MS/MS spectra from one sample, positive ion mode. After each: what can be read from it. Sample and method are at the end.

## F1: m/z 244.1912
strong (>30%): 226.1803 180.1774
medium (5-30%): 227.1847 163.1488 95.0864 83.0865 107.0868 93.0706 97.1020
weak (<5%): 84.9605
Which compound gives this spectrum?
Main product ions: 226.1803 C13H24NO2+, 163.1488 C12H19+, 95.0864 C7H11+. Likely formula C13H25NO3 ([M+H]+, ion C13H26NO3+). Likely class: Fatty Acyls. Retention time: 223 s.
Candidates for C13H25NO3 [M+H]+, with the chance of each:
13-amino-13-oxotridecanoic acid, NC(=O)CCCCCCCCCCCC(=O)O (in silico) 0.21
none of these 0.79

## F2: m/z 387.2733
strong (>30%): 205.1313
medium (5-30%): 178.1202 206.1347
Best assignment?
Assigned ions: 205.1313 C10H18N2NaO+, 178.1202 C9H17NNaO+. Ion formula C20H36N4NaO2+; adduct and structure open. Retention time: 172 s.

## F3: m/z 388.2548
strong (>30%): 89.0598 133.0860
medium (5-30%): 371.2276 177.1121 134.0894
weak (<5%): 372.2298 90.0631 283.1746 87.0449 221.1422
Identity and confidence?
Main product ions: 371.2276 C16H35O9+, 177.1121 C8H17O4+, 133.0860 C6H13O3+, 89.0598 C4H9O2+. Octaethylene glycol, OCCOCCOCCOCCOCCOCCOCCOCCO; C16H34O9, [M+NH4]+. No standard was run. Likely class: Organooxygen compounds. Retention time: 117 s.
Candidates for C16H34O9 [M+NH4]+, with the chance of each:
Octaethylene glycol, OCCOCCOCCOCCOCCOCCOCCOCCO 0.91
none of these 0.09

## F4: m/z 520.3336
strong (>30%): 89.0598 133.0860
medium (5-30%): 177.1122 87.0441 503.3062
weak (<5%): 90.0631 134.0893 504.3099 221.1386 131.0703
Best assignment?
Peaks explained: 177.1122 C8H17O4+, 133.0860 C6H13O3+, 89.0598 C4H9O2+, 87.0441 C4H7O2+. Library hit: undecaethylene glycol; C22H46O12; [M+NH4]+; OCCOCCOCCOCCOCCOCCOCCOCCOCCOCCOCCO. (Organic oxygen compounds > Organooxygen compounds). Retention time: 137 s.

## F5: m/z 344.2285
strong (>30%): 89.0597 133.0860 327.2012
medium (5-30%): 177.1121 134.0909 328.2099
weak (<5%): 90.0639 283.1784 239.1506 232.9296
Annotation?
Fragments: 327.2012 C14H31O8+, 177.1121 C8H17O4+, 133.0860 C6H13O3+, 89.0597 C4H9O2+. heptaethylene glycol, OCCOCCOCCOCCOCCOCCOCCO; C14H30O8, [M+NH4]+. No standard was run. Likely class: Organooxygen compounds. Retention time: 106 s.
Candidates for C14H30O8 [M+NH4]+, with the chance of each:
heptaethylene glycol, OCCOCCOCCOCCOCCOCCOCCO 0.96
none of these 0.04

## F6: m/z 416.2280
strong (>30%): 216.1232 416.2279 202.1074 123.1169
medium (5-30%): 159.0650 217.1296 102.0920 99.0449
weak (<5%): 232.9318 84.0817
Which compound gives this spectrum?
Likely formula C20H33NO8 ([M+H]+, ion C20H34NO8+). Retention time: 129 s.

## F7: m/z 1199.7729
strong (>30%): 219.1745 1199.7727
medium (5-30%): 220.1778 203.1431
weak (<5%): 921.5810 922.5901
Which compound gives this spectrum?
Assigned ions: 219.1745 C15H23O+, 203.1431 C14H19O+. Antioxidant 1010, CC(C)(C)c1cc(CCC(=O)OCC(COC(=O)CCc2cc(C(C)(C)C)c(O)c(C(C)(C)C)c2)(COC(=O)CCc2cc(C(C)(C)C)c(O)c(C(C)(C)C)c2)COC(=O)CCc2cc(C(C)(C)C)c(O)c(C(C)(C)C)c2)cc(C(C)(C)C)c1O; C73H108O12, [M+Na]+. No standard was run. Retention time: 411 s.
Candidates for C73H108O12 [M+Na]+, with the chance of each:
Antioxidant 1010, CC(C)(C)c1cc(CCC(=O)OCC(COC(=O)CCc2cc(C(C)(C)C)c(O)c(C(C)(C)C)c2)(COC(=O)CCc2cc(C(C)(C)C)c(O)c(C(C)(C)C)c2)COC(=O)CCc2cc(C(C)(C)C)c(O)c(C(C)(C)C)c2)cc(C(C)(C)C)c1O 0.96
none of these 0.04

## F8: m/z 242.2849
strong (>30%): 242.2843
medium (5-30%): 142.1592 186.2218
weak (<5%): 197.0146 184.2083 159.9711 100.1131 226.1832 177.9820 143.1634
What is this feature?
Main product ions: 186.2218 C12H28N+, 142.1592 C9H20N+, 100.1131 C6H14N+. Tetrabutylammonium, CCCC[N+](CCCC)(CCCC)CCCC; C16H36N, [M]+. No standard was run. Likely class: Organonitrogen compounds. Retention time: 235 s.
Candidates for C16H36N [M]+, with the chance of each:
Tetrabutylammonium, CCCC[N+](CCCC)(CCCC)CCCC 0.95
none of these 0.05

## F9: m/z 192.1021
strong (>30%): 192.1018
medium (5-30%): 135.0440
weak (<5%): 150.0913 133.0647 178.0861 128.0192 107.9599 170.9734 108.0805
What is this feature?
Peaks explained: 150.0913 C9H12NO+, 135.0440 C8H7O2+. Ion formula C11H14NO2+; adduct and structure open. Retention time: 109 s.

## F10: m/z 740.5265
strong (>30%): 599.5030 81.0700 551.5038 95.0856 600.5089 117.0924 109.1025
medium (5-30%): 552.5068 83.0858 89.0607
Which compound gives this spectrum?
Fragments: 599.5030 C39H67O4+, 81.0700 C6H9+. Level 3: PE 36:4 | C41H74NO8P | [M+H]+. Sum composition; the individual chains are not resolved. Retention time: 315 s.

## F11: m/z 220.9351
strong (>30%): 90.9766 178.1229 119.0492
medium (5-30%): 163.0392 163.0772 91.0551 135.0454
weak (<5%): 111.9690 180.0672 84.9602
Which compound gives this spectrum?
No confident match or formula. Retention time: 281 s.

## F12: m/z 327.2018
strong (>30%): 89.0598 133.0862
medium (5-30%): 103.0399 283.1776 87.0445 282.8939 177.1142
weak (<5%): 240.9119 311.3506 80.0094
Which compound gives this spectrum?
Peaks explained: 133.0862 C6H13O3+, 103.0399 C4H7O3+, 89.0598 C4H9O2+, 87.0445 C4H7O2+. heptaethylene glycol, OCCOCCOCCOCCOCCOCCOCCO; C14H30O8, [M+H]+. No standard was run. Likely class: Organooxygen compounds. Retention time: 107 s.
Candidates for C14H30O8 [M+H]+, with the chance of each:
heptaethylene glycol, OCCOCCOCCOCCOCCOCCOCCO 0.97
none of these 0.03

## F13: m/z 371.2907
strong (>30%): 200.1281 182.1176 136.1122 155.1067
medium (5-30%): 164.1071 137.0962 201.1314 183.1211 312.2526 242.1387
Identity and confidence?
Peaks explained: 200.1281 C10H18NO3+, 182.1176 C10H16NO2+, 136.1122 C9H14N+. Likely formula C20H35NO4 ([M+NH4]+, ion C20H39N2O4+). Likely class: Fatty Acyls. Retention time: 329 s.

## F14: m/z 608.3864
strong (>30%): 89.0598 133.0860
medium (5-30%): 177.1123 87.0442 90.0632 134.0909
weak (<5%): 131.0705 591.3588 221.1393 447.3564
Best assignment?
Main product ions: 177.1123 C8H17O4+, 133.0860 C6H13O3+, 89.0598 C4H9O2+. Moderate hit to HO-PEG13-OH, C(COCCO)OCCOCCOCCOCCOCCOCCOCCOCCOCCOCCOCCO; C26H54O14 as [M+NH4]+. The formula is firmer than the structure. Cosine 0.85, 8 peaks. Retention time: 146 s.

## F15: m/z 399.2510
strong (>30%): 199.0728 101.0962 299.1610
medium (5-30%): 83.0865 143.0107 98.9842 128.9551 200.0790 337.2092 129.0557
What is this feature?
Fragment formulas: 299.1610 C12H28O6P+, 199.0728 C6H16O5P+, 101.0962 C6H13O+, 83.0865 C6H11+. Formula C18H39O7P, ion [M+H]+. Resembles Tri(butoxyethyl)phosphate (CCCCOCCOP(=O)(OCCOCCCC)OCCOCCCC) but not peak for peak; possibly an isomer. Class: Organic acids and derivatives > Organic phosphoric acids and derivatives. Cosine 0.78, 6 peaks. Retention time: 317 s.

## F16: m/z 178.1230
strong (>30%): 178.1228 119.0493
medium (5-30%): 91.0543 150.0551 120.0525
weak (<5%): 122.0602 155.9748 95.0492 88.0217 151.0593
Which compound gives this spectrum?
Peaks explained: 119.0493 C8H7O+, 91.0543 C7H7+. Ion formula C11H16NO+; adduct and structure open. Retention time: 93 s.

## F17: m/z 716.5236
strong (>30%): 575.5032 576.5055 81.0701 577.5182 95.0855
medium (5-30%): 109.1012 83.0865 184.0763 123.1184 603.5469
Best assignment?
Fragments: 577.5182 C37H69O4+, 575.5032 C37H67O4+, 95.0855 C7H11+, 81.0701 C6H9+. Ion formula C39H75NO8P+; adduct and structure open. Likely class: Glycerophospholipids. Retention time: 314 s.

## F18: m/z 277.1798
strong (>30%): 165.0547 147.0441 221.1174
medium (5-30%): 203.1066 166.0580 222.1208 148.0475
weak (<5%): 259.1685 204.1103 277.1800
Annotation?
Fragment formulas: 221.1174 C13H17O3+, 203.1066 C13H15O2+, 165.0547 C9H9O3+, 147.0441 C9H7O2+. Ion formula C17H25O3+; adduct and structure open. Likely class: Cinnamic acids and derivatives. Retention time: 303 s.

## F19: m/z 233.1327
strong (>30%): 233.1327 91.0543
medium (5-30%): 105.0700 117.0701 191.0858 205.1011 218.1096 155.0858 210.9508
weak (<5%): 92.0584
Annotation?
Assigned ions: 105.0700 C8H9+, 91.0543 C7H7+. Ion formula C18H17+; adduct and structure open. Retention time: 227 s.

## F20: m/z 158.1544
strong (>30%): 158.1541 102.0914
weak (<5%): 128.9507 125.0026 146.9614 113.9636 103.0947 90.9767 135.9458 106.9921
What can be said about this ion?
Likely formula C9H19NO ([M+H]+, ion C9H20NO+). Retention time: 238 s.

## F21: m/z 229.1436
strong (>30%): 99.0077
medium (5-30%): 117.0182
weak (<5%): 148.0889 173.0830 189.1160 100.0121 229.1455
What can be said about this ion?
Fragments: 117.0182 C4H5O4+, 99.0077 C4H3O3+. Likely formula C12H20O4 ([M+H]+, ion C12H21O4+). Likely class: Fatty Acyls. Retention time: 307 s.
Candidates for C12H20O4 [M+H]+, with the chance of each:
bis(2-methylpropyl) (E)-but-2-enedioate, CC(C)COC(=O)C=CC(=O)OCC(C)C 0.30
Dibutyl maleate, CCCCOC(=O)C=CC(=O)OCCCC 0.29
bis(2-methylpropyl) 2-methylidenepropanedioate, C=C(C(=O)OCC(C)C)C(=O)OCC(C)C 0.05
none of these 0.36

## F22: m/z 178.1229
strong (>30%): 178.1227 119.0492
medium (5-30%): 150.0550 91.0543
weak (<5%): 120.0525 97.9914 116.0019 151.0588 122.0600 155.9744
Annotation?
Assigned ions: 122.0600 C7H8NO+, 119.0492 C8H7O+, 91.0543 C7H7+. Ion formula C11H16NO+; adduct and structure open. Retention time: 119 s.

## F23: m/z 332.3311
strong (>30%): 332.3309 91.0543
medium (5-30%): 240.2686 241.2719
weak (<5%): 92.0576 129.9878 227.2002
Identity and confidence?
Main product ions: 240.2686 C16H34N+, 91.0543 C7H7+. [M]+ of C23H42N: Benzyl-dimethyl-tetradecylammonium, CCCCCCCCCCCCCC[N+](C)(C)Cc1ccccc1, or an isomer much like it. Likely class: Benzene and substituted derivatives. Retention time: 323 s.
Candidates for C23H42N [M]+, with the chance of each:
Benzyl-dimethyl-tetradecylammonium, CCCCCCCCCCCCCC[N+](C)(C)Cc1ccccc1 0.94
none of these 0.06

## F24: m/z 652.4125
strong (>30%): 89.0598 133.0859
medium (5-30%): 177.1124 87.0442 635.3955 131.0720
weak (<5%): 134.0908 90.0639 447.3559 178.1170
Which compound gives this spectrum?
Fragment formulas: 177.1124 C8H17O4+, 133.0859 C6H13O3+, 89.0598 C4H9O2+, 87.0442 C4H7O2+. Level 3: C28H58O15 | [M+NH4]+ | HO-PEG14-OH or isomer | C(COCCOCCOCCO)OCCOCCOCCOCCOCCOCCOCCOCCOCCOCCO. Retention time: 151 s.

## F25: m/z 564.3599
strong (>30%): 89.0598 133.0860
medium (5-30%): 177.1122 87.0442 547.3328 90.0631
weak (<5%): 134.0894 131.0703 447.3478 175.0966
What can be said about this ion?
Peaks explained: 133.0860 C6H13O3+, 89.0598 C4H9O2+. [M+NH4]+, C24H50O13, OCCOCCOCCOCCOCCOCCOCCOCCOCCOCCOCCOCCO, dodecaethylene glycol [level 2] A positional isomer or stereoisomer could give the same spectrum. Class: Organic oxygen compounds / Organooxygen compounds. Retention time: 142 s.

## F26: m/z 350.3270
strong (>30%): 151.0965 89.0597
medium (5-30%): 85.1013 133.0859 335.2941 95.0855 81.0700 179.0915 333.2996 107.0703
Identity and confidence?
Assigned ions: 151.0965 C6H15O4+, 95.0855 C7H11+, 85.1013 C6H13+. Likely formula C19H40O4 ([M+NH4]+, ion C19H44NO4+). Likely class: Organooxygen compounds. Retention time: 334 s.
Candidates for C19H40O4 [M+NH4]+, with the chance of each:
2-[2-(2-tridecoxyethoxy)ethoxy]ethanol, CCCCCCCCCCCCCOCCOCCOCCO 0.50
2-[2-(2-tridecan-2-yloxyethoxy)ethoxy]ethanol, CCCCCCCCCCCC(C)OCCOCCOCCO 0.09
none of these 0.41

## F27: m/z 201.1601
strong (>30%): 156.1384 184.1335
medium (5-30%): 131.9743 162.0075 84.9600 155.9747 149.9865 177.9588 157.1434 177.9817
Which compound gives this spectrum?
Fragments: 184.1335 C10H18NO2+, 156.1384 C9H18NO+. Ion formula C10H21N2O2+; adduct and structure open. Retention time: 115 s.

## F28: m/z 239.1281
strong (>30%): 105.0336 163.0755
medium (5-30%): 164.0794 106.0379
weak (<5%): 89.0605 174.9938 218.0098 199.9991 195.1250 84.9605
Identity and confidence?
Assigned ions: 163.0755 C10H11O2+, 105.0336 C7H5O+. Likely formula C13H18O4 ([M+H]+, ion C13H19O4+). Likely class: Benzene and substituted derivatives. Retention time: 224 s.

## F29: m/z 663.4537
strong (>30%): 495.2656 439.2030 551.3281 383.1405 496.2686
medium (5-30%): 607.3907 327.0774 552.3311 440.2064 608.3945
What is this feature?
Peaks explained: 607.3907 C38H56O4P+, 551.3281 C34H48O4P+, 495.2656 C30H40O4P+, 439.2030 C26H32O4P+, 383.1405 C22H24O4P+, 327.0774 C18H16O4P+. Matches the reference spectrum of Tris(2,4-di-tert-butylphenyl)phosphate. Formula C42H63O4P, ion [M+H]+, structure CC(C)(C)c1ccc(OP(=O)(Oc2ccc(C(C)(C)C)cc2C(C)(C)C)Oc2ccc(C(C)(C)C)cc2C(C)(C)C)c(C(C)(C)C)c1. No standard was run, so an isomer is possible. Class: Organic acids and derivatives > Organic phosphoric acids and derivatives. Retention time: 358 s.

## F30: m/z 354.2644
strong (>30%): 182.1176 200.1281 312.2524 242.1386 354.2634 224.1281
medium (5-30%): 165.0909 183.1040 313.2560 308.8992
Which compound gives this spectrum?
Ion formula C20H36NO4+; adduct and structure open. Retention time: 314 s.

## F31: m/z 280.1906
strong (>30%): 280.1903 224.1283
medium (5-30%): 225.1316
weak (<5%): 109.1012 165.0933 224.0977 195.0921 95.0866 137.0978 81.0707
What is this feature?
Main product ions: 224.1283 C12H18NO3+, 109.1012 C8H13+. Likely formula C16H25NO3 ([M+H]+, ion C16H26NO3+). Retention time: 311 s.

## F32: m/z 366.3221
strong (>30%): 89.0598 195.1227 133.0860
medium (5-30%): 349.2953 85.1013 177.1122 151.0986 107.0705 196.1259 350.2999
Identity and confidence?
Fragment formulas: 349.2953 C19H41O5+, 195.1227 C8H19O5+, 107.0705 C4H11O3+, 85.1013 C6H13+. Likely formula C19H40O5 ([M+NH4]+, ion C19H44NO5+). Likely class: Organooxygen compounds. Retention time: 322 s.
Candidates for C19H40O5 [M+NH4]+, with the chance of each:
2-[2-[2-(2-undecoxyethoxy)ethoxy]ethoxy]ethanol, CCCCCCCCCCCOCCOCCOCCOCCO 0.49
none of these 0.51

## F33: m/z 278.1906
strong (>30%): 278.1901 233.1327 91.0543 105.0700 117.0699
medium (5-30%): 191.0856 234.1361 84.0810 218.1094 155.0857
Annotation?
Fragments: 233.1327 C18H17+, 117.0699 C9H9+, 105.0700 C8H9+, 91.0543 C7H7+. Ion formula C20H24N+; adduct and structure open. Likely class: Dibenzocycloheptenes. Retention time: 224 s.

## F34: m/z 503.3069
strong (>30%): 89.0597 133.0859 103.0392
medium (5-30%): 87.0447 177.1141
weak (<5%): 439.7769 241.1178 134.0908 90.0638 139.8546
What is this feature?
Main product ions: 133.0859 C6H13O3+, 89.0597 C4H9O2+, 87.0447 C4H7O2+. Tentative: undecaethylene glycol (C22H46O12, [M+H]+), OCCOCCOCCOCCOCCOCCOCCOCCOCCOCCOCCO, or a close isomer. Class: Organic oxygen compounds > Organooxygen compounds. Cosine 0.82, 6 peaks. Retention time: 138 s.

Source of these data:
Organism: Zea mays
Mass spectrometer: Q-Exactive
Preparation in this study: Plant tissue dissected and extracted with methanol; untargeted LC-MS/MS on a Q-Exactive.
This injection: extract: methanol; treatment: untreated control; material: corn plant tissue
Data set: Corn-Bacillus Interaction V
Accession: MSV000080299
